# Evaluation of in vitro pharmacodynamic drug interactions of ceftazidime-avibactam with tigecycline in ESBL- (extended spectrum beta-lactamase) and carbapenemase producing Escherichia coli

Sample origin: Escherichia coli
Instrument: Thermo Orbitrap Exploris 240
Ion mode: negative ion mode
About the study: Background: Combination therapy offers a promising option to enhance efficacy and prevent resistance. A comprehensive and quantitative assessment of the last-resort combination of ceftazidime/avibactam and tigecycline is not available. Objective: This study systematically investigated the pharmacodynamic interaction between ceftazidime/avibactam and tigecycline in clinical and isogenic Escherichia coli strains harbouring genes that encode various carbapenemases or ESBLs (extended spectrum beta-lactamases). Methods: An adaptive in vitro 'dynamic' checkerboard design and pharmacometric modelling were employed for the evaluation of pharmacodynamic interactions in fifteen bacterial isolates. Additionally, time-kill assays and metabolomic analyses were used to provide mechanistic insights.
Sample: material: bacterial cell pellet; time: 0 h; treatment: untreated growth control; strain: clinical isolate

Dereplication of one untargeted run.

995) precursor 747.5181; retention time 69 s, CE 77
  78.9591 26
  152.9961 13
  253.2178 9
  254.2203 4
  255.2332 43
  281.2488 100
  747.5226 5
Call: [M-H]- of PG 16:0_18:1, C40H77O10P (rule-based lipid annotation).
Fragment ions: 747.5226: C40H76O10P- precursor | 281.2488: C18H33O2- | 255.2332: C16H31O2- | 253.2178: C16H29O2- | 152.9961: C3H6O5P- | 78.9591: O3P-

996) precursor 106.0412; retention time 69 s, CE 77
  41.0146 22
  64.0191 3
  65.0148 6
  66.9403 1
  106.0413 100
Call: C5H4N3-; most likely C5H5N3 as [M-H]-. No structure assigned.
Structure candidates for C5H5N3 [M-H]-, most likely first: 5-ethynyl-1H-imidazol-2-amine, C#Cc1cnc(N)[nH]1: 0.11 | CC(CC#N)=NC#N (in silico): 0.04 | something else: 0.85
Fragment ions: 106.0413: C5H4N3- precursor | 65.0148: C3HN2- (loss of C2H3N) | 64.0191: C4H2N- (loss of CH2N2)

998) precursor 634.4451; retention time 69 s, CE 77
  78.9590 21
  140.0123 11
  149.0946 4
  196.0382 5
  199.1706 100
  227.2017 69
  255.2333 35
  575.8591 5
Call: Level 3: PE 28:0 | C33H66NO8P | [M-H]-. Only the total of carbons and double bonds is known.
Fragment ions: 255.2333: C16H31O2- | 227.2017: C14H27O2- | 199.1706: C12H23O2- | 196.0382: C5H11NO5P- | 140.0123: C2H7NO4P- | 78.9590: O3P-

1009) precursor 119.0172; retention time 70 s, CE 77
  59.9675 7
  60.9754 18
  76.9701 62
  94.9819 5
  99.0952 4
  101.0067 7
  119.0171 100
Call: Tentative composition C4H7O2S-.
Fragment ions: 119.0171: C4H7O2S- precursor | 101.0067: C4H5OS- (loss of H2O) | 76.9701: CHO2S- (loss of C3H6) | 60.9754: CHOS- (loss of C3H6O)

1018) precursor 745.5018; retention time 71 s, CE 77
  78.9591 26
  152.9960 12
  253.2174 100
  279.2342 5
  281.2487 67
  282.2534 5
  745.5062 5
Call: [M-H]- of PG 16:1_18:1, C40H75O10P (rule-based lipid annotation). Double-bond positions are not determined.
Fragment ions: 745.5062: C40H74O10P- precursor | 281.2487: C18H33O2- | 279.2342: C18H31O2- | 253.2174: C16H29O2- | 152.9960: C3H6O5P- | 78.9591: O3P-

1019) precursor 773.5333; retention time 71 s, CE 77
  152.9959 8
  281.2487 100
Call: Head-group and chain ions give phosphatidylglycerol (or its isomer BMP): PG 18:1_18:1, C42H79O10P, [M-H]-.
Fragment ions: 281.2487: C18H33O2- | 152.9959: C3H6O5P-

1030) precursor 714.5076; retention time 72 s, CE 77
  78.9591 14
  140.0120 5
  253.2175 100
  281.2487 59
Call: Level 3: PE 16:1_18:1 | C39H74NO8P | [M-H]-. Chain lengths come from the fragments; sn-positions and double-bond positions are open.
Fragment ions: 281.2487: C18H33O2- | 253.2175: C16H29O2- | 140.0120: C2H7NO4P- | 78.9591: O3P-

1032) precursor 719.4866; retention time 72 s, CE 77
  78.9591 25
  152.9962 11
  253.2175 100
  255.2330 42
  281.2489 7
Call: Fragments are those of a phosphatidylglycerol (or its isomer BMP). Mass fits PG 16:0_16:1, C38H73O10P, as [M-H]-. Chain lengths come from the fragments; sn-positions and double-bond positions are open.
Fragment ions: 281.2489: C18H33O2- | 255.2330: C16H31O2- | 253.2175: C16H29O2- | 152.9962: C3H6O5P- | 78.9591: O3P-

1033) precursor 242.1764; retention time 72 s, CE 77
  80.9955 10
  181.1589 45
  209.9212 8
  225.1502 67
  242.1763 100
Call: Ion formula C13H24NO3-; adduct and structure open.
Structure candidates for C13H25NO3 [M-H]-, most likely first: Val-C8:0, CCCCCCCC(=O)NC(C(=O)O)C(C)C: 0.06 | 2-amino-4-oxotridecanoic acid, CCCCCCCCCC(=O)CC(N)C(=O)O: 0.03 | 2-amino-8-oxotridecanoic acid, CCCCCC(=O)CCCCCC(N)C(=O)O: 0.03 | something else: 0.88
Fragment ions: 242.1763: C13H24NO3- precursor | 225.1502: C13H21O3- (loss of NH3)

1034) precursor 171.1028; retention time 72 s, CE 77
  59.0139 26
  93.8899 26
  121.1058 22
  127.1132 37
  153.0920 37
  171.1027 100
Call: Ion formula C9H15O3-; adduct and structure open.
Fragment ions: 171.1027: C9H15O3- precursor | 153.0920: C9H13O2- (loss of H2O) | 127.1132: C8H15O- (loss of CO2) | 59.0139: C2H3O2- (loss of C7H12O)

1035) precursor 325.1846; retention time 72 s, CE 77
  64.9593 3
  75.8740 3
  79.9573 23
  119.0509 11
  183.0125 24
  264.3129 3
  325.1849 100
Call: C18H29O3S-; most likely C18H30O3S as [M-H]-. No structure assigned.
Structure candidates for C18H30O3S [M-H]-, most likely first: 4-dodecan-3-ylbenzenesulfonic acid, CCCCCCCCCC(CC)c1ccc(S(=O)(=O)O)cc1: 0.14 | 2-dodecan-3-ylbenzenesulfonic acid, CCCCCCCCCC(CC)c1ccccc1S(=O)(=O)O: 0.05 | 4-dodecan-2-ylbenzenesulfonic acid, CCCCCCCCCCC(C)c1ccc(S(=O)(=O)O)cc1: 0.05 | something else: 0.76
Fragment ions: 325.1849: C18H29O3S- precursor | 183.0125: C8H7O3S- (loss of C10H22) | 119.0509: C8H7O-

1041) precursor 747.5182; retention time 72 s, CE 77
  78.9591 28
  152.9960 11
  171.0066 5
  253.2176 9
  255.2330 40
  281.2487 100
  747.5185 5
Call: [M-H]- of PG 16:0_18:1, C40H77O10P (rule-based lipid annotation).
Fragment ions: 747.5185: C40H76O10P- precursor | 281.2487: C18H33O2- | 255.2330: C16H31O2- | 253.2176: C16H29O2- | 171.0066: C3H8O6P- | 152.9960: C3H6O5P- | 78.9591: O3P-

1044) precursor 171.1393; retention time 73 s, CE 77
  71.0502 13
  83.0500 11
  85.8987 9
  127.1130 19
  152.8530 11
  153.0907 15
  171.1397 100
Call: C10H19O2-; most likely C10H20O2 as [M-H]-. No structure assigned.
Structure candidates for C10H20O2 [M-H]-, most likely first: Capric acid, CCCCCCCCCC(=O)O: 0.12 | something else: 0.88
Fragment ions: 171.1397: C10H19O2- precursor | 127.1130: C8H15O- (loss of C2H4O) | 83.0500: C5H7O- (loss of C5H12O) | 71.0502: C4H7O- (loss of C6H12O)

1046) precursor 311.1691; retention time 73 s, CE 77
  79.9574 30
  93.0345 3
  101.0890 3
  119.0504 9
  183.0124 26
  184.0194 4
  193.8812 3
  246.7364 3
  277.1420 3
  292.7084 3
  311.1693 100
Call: C17H27O3S-; most likely C17H28O3S as [M-H]-. No structure assigned. Class: Benzene and substituted derivatives.
Structure candidates for C17H28O3S [M-H]-, most likely first: 4-undecan-3-ylbenzenesulfonic acid, CCCCCCCCC(CC)c1ccc(S(=O)(=O)O)cc1: 0.14 | 4-undecan-2-ylbenzenesulfonic acid, CCCCCCCCCC(C)c1ccc(S(=O)(=O)O)cc1: 0.08 | something else: 0.78
Fragment ions: 311.1693: C17H27O3S- precursor | 184.0194: C8H8O3S-• | 183.0124: C8H7O3S- (loss of C9H20) | 119.0504: C8H7O- (loss of C9H20O2S) | 93.0345: C6H5O-

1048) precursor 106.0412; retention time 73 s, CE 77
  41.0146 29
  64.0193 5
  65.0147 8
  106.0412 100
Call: C5H4N3-; most likely C5H5N3 as [M-H]-. No structure assigned.
Structure candidates for C5H5N3 [M-H]-, most likely first: 5-ethynyl-1H-imidazol-2-amine, C#Cc1cnc(N)[nH]1: 0.11 | CC(CC#N)=NC#N (in silico): 0.04 | something else: 0.85
Fragment ions: 106.0412: C5H4N3- precursor | 65.0147: C3HN2- (loss of C2H3N) | 64.0193: C4H2N- (loss of CH2N2)

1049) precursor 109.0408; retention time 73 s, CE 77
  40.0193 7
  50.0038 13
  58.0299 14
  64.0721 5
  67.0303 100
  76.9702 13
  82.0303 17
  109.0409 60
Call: C5H5N2O-; most likely C5H6N2O as [M-H]-. No structure assigned.
Structure candidates for C5H6N2O [M-H]-, most likely first: N-[(Z)-2-cyanoethenyl]acetamide, CC(=O)NC=CC#N: 0.36 | N-(1-cyanoethenyl)acetamide, C=C(C#N)NC(C)=O: 0.12 | 1-Acetylimidazole, CC(=O)n1ccnc1: 0.04 | something else: 0.48
Fragment ions: 109.0409: C5H5N2O- precursor | 82.0303: C4H4NO- (loss of HCN) | 67.0303: C3H3N2- (loss of C2H2O) | 50.0038: C3N- (loss of C2H5NO) | 40.0193: C2H2N- (loss of C3H3NO)

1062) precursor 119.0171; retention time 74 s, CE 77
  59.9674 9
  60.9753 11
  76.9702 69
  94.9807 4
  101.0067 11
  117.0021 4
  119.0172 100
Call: Tentative composition C4H7O2S-. Class: Sulfonyls.
Fragment ions: 119.0172: C4H7O2S- precursor | 101.0067: C4H5OS- (loss of H2O) | 76.9702: CHO2S- (loss of C3H6) | 60.9753: CHOS- (loss of C3H6O)

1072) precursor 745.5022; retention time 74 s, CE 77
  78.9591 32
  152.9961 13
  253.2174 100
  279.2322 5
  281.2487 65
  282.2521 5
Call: [M-H]- of PG 16:1_18:1, C40H75O10P (rule-based lipid annotation).
Fragment ions: 281.2487: C18H33O2- | 253.2174: C16H29O2- | 152.9961: C3H6O5P- | 78.9591: O3P-
